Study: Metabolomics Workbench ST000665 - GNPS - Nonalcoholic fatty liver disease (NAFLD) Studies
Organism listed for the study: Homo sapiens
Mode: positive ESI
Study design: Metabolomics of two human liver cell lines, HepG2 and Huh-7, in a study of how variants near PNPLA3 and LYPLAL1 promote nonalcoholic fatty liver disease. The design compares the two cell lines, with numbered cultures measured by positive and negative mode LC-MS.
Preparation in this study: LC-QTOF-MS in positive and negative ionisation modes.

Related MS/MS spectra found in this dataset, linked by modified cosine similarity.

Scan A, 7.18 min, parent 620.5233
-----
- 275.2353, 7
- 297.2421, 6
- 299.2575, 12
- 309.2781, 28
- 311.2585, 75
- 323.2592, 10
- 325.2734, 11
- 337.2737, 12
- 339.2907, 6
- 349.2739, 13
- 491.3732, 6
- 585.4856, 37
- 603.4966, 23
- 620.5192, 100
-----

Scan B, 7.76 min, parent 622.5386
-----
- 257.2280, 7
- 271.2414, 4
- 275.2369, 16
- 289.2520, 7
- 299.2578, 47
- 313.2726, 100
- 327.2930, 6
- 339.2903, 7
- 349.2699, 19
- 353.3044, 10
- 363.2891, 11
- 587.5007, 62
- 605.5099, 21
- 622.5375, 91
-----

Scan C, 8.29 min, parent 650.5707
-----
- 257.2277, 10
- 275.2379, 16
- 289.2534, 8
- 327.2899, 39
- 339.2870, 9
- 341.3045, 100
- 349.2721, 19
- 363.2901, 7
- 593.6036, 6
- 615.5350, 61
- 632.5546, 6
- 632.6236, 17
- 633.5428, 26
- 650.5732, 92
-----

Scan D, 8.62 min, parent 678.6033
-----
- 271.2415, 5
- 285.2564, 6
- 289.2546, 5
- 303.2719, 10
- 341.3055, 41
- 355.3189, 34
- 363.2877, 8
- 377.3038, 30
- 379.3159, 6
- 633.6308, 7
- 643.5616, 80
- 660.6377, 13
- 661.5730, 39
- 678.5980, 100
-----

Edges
A to B: +2.0153, +H2
A to C: +30.0474, +C2H6
C to D: +28.0326, +C2H4

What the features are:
A: Lipid: DG 35:4 (C38H66O5, [M+NH4]+).
B: DG 35:3, C38H68O5, [M+NH4]+; diacylglycerol by its class-specific fragments. Only the total of carbons and double bonds is known.
C: Peaks explained: 633.5428 C40H73O5+, 615.5350 C40H71O4+, 349.2721 C22H37O3+, 341.3045 C21H41O3+, 327.2899 C20H39O3+, 275.2379 C19H31O+. Fragments are those of a diacylglycerol. Mass fits DG 37:3, C40H72O5, as [M+NH4]+. Only the total of carbons and double bonds is known.
D: diacylglycerol; DG 39:3; C42H76O5; [M+NH4]+. Only the total of carbons and double bonds is known.
